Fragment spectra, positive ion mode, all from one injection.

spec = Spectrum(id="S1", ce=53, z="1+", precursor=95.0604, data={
    53.998: 2,
    54.034: (100, "C3H4N+ loss of C2H3N"),
    55.042: 3,
    95.060: (5, "precursor")
})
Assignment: Composition C5H7N2+; not identified further. Estimated probability 1.00. Elutes at 1405 s.

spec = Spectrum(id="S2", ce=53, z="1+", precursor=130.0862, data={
    56.050: (9, "C3H6N+ loss of C3H6O2"),
    57.070: (31, "C4H9+ loss of C2H3NO2"),
    70.065: (17, "C4H8N+ loss of C2H4O2"),
    71.013: (71, "C3H3O2+ loss of C3H9N"),
    73.995: 6,
    74.096: (25, "C4H12N+ loss of C2O2"),
    84.081: (87, "C5H10N+ loss of CH2O2"),
    85.040: 11,
    88.039: (100, "C3H6NO2+ loss of C3H6"),
    130.087: (15, "precursor")
})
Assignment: C6H12NO2+; most likely C6H11NO2 as [M+H]+. No structure assigned. Likely class: Carboxylic acids and derivatives. Estimated probability 0.99. Elutes at 1421 s.
Structure candidates for C6H11NO2 [M+H]+, most likely first: Pipecolic acid, O=C(O)C1CCCCN1 (0.34); 2-iminohexanoic acid, CCCCC(=N)C(=O)O (0.04); not listed (0.62)

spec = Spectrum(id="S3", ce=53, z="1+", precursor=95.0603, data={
    53.998: 2,
    54.034: (100, "C3H4N+ loss of C2H3N"),
    55.042: 3,
    95.060: (4, "precursor")
})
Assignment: Composition C5H7N2+; not identified further. Estimated probability 1.00. Elutes at 1427 s.

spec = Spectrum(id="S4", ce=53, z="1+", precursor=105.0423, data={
    59.069: 16,
    64.016: (100, "C2H3NNa+ loss of C2H3N"),
    77.089: 9,
    92.002: 12
})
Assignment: Composition C4H6N2Na+; not identified further. Another ion of the same compound would help confirm this. Estimated probability 0.98. Elutes at 1425 s.

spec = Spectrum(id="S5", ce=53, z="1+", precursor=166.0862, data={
    53.039: (2, "C4H5+"),
    62.926: 1,
    75.044: 1,
    79.054: (5, "C6H7+ loss of C3H5NO2"),
    91.054: (7, "C7H7+ benzyl/tropylium"),
    93.070: (4, "C7H9+ loss of C2H3NO2"),
    95.049: (11, "C6H7O+ loss of C3H5NO"),
    96.045: 1,
    102.046: 2,
    103.054: (39, "C8H7+ loss of CH5NO2"),
    105.045: 3,
    107.049: (2, "C7H7O+ loss of C2H5NO"),
    120.081: (100, "C8H10N+ phenylalanine immonium"),
    131.049: 3,
    131.065: 1,
    148.076: 2,
    149.060: 2,
    166.086: (5, "precursor")
})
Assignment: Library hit: Phenylalanine; C9H11NO2; [M+H]+; NC(Cc1ccccc1)C(=O)O. Elutes at 1431 s.

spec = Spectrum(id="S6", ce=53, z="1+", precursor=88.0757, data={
    70.065: (26, "C4H8N+ loss of H2O"),
    71.013: 13,
    71.060: 2,
    71.086: 2,
    88.076: (100, "precursor")
})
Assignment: C4H10NO+; most likely C4H9NO as [M+H]+. No structure assigned. Estimated probability 0.96. Elutes at 1408 s.
Structure candidates for C4H9NO [M+H]+, most likely first: 2-(1-Aziridinyl)ethanol, OCCN1CC1 (0.32); pyrrolidin-3-ol, OC1CCNC1 (0.06); 3-aminobutan-2-one, CC(=O)C(C)N (0.05); not listed (0.57)

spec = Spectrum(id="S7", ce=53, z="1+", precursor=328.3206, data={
    56.050: (5, "C3H6N+"),
    57.070: (14, "C4H9+"),
    70.065: (12, "C4H8N+"),
    72.081: (90, "C4H10N+"),
    90.091: (21, "C4H12NO+"),
    92.002: 6,
    108.147: 5,
    249.017: 5,
    283.264: (18, "C18H35O2+ loss of C2H7N"),
    328.321: (100, "precursor")
})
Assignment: C20H42NO2+; most likely C20H41NO2 as [M+H]+. No structure assigned. Estimated probability 0.98. Elutes at 1418 s.
Structure candidates for C20H41NO2 [M+H]+, most likely first: 2-(dimethylamino)ethyl hexadecanoate, CCCCCCCCCCCCCCCC(=O)OCCN(C)C (0.16); 1-(dimethylamino)ethyl hexadecanoate, CCCCCCCCCCCCCCCC(=O)OC(C)N(C)C (0.09); not listed (0.75)

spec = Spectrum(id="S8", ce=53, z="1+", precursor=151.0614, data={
    54.034: (1, "C3H4N+ loss of C3H3N3O"),
    55.029: (6, "C2H3N2+ loss of C4H4N2O"),
    67.029: (2, "C3H3N2+ loss of C3H4N2O"),
    69.045: (3, "C3H5N2+ loss of C3H2N2O"),
    79.029: (1, "C4H3N2+ loss of C2H4N2O"),
    81.045: (2, "C4H5N2+ loss of C2H2N2O"),
    82.040: (4, "C3H4N3+ loss of C3H3NO"),
    92.004: 1,
    94.040: (4, "C4H4N3+ loss of C2H3NO"),
    96.056: (2, "C4H6N3+ loss of C2HNO"),
    106.040: (3, "C5H4N3+ loss of CH3NO"),
    108.056: (2, "C5H6N3+ loss of HNCO"),
    110.035: (10, "C4H4N3O+ loss of C2H3N"),
    124.050: (3, "C5H6N3O+ loss of HCN"),
    128.045: 1,
    133.051: (4, "C6H5N4+ loss of H2O"),
    151.062: (100, "precursor")
})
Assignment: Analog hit: Hypoxanthine | O=c1[nH]cnc2[nH]cnc12 | [M+H]+ | delta +14.0157 | +CH2. (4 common, 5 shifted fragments) Likely C6H6N4O, observed as [M+H]+. The link is tentative. Elutes at 1425 s.

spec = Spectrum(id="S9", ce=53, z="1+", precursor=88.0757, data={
    50.918: 2,
    50.921: 2,
    70.065: (37, "C4H8N+ loss of H2O"),
    71.013: 15,
    71.085: 2,
    88.076: (100, "precursor")
})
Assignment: C4H10NO+; most likely C4H9NO as [M+H]+. No structure assigned. Estimated probability 0.96. Elutes at 1431 s.
Structure candidates for C4H9NO [M+H]+, most likely first: 2-(1-Aziridinyl)ethanol, OCCN1CC1 (0.32); pyrrolidin-3-ol, OC1CCNC1 (0.06); 3-aminobutan-2-one, CC(=O)C(C)N (0.05); not listed (0.57)

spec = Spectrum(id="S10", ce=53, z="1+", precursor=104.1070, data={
    52.039: 2,
    54.077: 2,
    58.066: (100, "C3H8N+ dimethyliminium"),
    60.081: (22, "C3H10N+ protonated trimethylamine"),
    69.034: 8,
    72.081: 2,
    86.060: 6,
    87.044: 28,
    104.107: (79, "precursor")
})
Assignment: Best structure, with high confidence: Choline, C[N+](C)(C)CCO (C5H14NO, [M]+). Likely class: Organonitrogen compounds. Estimated probability 0.94. Elutes at 1406 s.
Structure candidates for C5H14NO [M]+, most likely first: Choline, C[N+](C)(C)CCO (0.94); not listed (0.06)

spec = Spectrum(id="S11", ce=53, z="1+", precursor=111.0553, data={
    53.039: (5, "C4H5+ loss of CH2N2O"),
    55.055: (8, "C4H7+ loss of CN2O"),
    56.002: 5,
    81.045: (7, "C4H5N2+ loss of CH2O"),
    82.053: 44,
    83.049: 14,
    83.060: (29, "C4H7N2+ loss of CO"),
    111.056: (100, "precursor")
})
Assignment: C5H7N2O+; most likely C5H6N2O as [M+H]+. No structure assigned. Likely class: Azoles. Estimated probability 0.98. Elutes at 1412 s.
Structure candidates for C5H6N2O [M+H]+, most likely first: Imidazole-4-acetaldehyde, O=CCc1c[nH]cn1 (0.38); 2-(1H-imidazol-2-yl)ethenol, OC=Cc1ncc[nH]1 (0.08); 1,2-dihydropyrazine-2-carbaldehyde, O=CC1C=NC=CN1 (0.05); not listed (0.49)

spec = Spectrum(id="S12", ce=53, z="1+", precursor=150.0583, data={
    56.050: (100, "C3H6N+ loss of C2H6O2S"),
    58.018: 7,
    61.011: (98, "C2H5S+ loss of C3H7NO2"),
    84.112: 7,
    87.026: 8,
    92.000: 7,
    102.055: (21, "C4H8NO2+ loss of CH4S"),
    104.053: (61, "C4H10NS+ loss of CH2O2"),
    133.031: (41, "C5H9O2S+ loss of NH3"),
    150.058: (14, "precursor")
})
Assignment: Putatively Methionine (C5H11NO2S, [M+H]+): CSCCC(N)C(=O)O. Elutes at 1418 s.

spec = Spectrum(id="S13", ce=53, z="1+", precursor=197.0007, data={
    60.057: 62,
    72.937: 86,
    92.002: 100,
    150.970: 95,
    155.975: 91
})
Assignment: Unknown. Elutes at 1406 s.

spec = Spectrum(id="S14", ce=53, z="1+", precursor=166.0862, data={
    53.039: (2, "C4H5+"),
    75.911: 2,
    77.039: 2,
    79.054: (4, "C6H7+ loss of C3H5NO2"),
    91.054: (7, "C7H7+ benzyl/tropylium"),
    93.070: (6, "C7H9+ loss of C2H3NO2"),
    95.049: (12, "C6H7O+ loss of C3H5NO"),
    103.054: (39, "C8H7+ loss of CH5NO2"),
    105.045: 4,
    107.049: (4, "C7H7O+ loss of C2H5NO"),
    120.081: (100, "C8H10N+ phenylalanine immonium"),
    131.049: 2,
    166.086: (4, "precursor")
})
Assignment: [M+H]+ of Phenylalanine (C9H11NO2); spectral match. NC(Cc1ccccc1)C(=O)O. Compound class: Organic acids and derivatives / Carboxylic acids and derivatives. Elutes at 1408 s.

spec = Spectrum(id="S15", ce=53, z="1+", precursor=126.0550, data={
    53.039: (9, "C4H5+ loss of C2H3NO2"),
    58.079: 6,
    59.950: 8,
    80.050: (19, "C5H6N+ loss of CH2O2"),
    81.034: (10, "C5H5O+ loss of CH3NO"),
    108.045: (35, "C6H6NO+ loss of H2O"),
    126.055: (100, "precursor")
})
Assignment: C6H8NO2+; most likely C6H7NO2 as [M+H]+. No structure assigned. Estimated probability 0.96. Elutes at 1419 s.
Structure candidates for C6H7NO2 [M+H]+, most likely first: 4-Aminocatechol, Nc1ccc(O)c(O)c1 (0.06); 3-aminobenzene-1,2-diol, Nc1cccc(O)c1O (0.04); not listed (0.90)

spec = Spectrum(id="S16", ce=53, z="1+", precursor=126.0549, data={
    55.055: (41, "C4H7+ loss of C2HNO2"),
    81.109: 16,
    82.065: (100, "C5H8N+ loss of CO2"),
    86.060: 18,
    89.065: 16,
    100.075: 15
})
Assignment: Composition C6H8NO2+; not identified further. Estimated probability 0.99. Elutes at 1415 s.

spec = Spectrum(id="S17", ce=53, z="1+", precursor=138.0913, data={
    91.054: (56, "C7H7+ loss of CH5NO"),
    95.049: (57, "C6H7O+ loss of C2H5N"),
    103.054: (95, "C8H7+ loss of H2O + NH3"),
    121.065: (100, "C8H9O+ loss of NH3"),
    138.091: (91, "precursor")
})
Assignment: Composition C8H12NO+; not identified further. Estimated probability 1.00. Elutes at 1412 s.

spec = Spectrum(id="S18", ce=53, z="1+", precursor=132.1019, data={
    53.002: 1,
    64.095: 1,
    69.070: (7, "C5H9+ loss of CH5NO2"),
    72.081: 2,
    86.060: 1,
    86.096: (100, "C5H12N+ loss of CH2O2"),
    87.044: 2,
    90.055: (4, "C3H8NO2+ loss of C3H6"),
    110.908: 1,
    132.102: (5, "precursor")
})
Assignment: C6H14NO2+; most likely C6H13NO2 as [M+H]+. No structure assigned. Likely class: Carboxylic acids and derivatives. Estimated probability 0.98. Elutes at 1430 s.
Structure candidates for C6H13NO2 [M+H]+, most likely first: 2-(propylamino)propanoic acid, CCCNC(C)C(=O)O (0.10); Leucine, CC(C)CC(N)C(=O)O (0.09); not listed (0.81)

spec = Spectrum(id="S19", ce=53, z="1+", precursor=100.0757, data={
    54.085: 3,
    56.050: (5, "C3H6N+ loss of C2H4O"),
    58.065: (15, "C3H8N+ loss of C2H2O"),
    61.029: 30,
    61.040: 78,
    70.065: (6, "C4H8N+ loss of CH2O"),
    72.044: (30, "C3H6NO+ loss of C2H4"),
    87.068: 100,
    92.001: 4
})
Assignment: Composition C5H10NO+; not identified further. Estimated probability 0.90. Elutes at 1428 s.

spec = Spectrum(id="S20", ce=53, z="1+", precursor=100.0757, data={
    56.050: (7, "C3H6N+ loss of C2H4O"),
    58.065: (10, "C3H8N+ loss of C2H2O"),
    60.045: (4, "C2H6NO+ loss of C3H4"),
    61.029: 33,
    61.040: 71,
    70.065: (4, "C4H8N+ loss of CH2O"),
    72.045: (34, "C3H6NO+ loss of C2H4"),
    87.068: 100,
    92.003: 6
})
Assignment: Composition C5H10NO+; not identified further. Estimated probability 0.90. Elutes at 1415 s.

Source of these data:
Organism: Mus musculus
Acquired on: Thermo Q Exactive Orbitrap
Preparation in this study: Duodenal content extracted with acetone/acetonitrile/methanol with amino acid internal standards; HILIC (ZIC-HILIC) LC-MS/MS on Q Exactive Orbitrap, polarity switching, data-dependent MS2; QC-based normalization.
Sample metadata: treatment: vehicle (saline); material: duodenum intestinal content; time: 4 h after injection; chromatography: HILIC; Merck SeQuant ZIC-HILIC (150 x 2.1 mm, 5 µm); treatment group: Vehicle
Title: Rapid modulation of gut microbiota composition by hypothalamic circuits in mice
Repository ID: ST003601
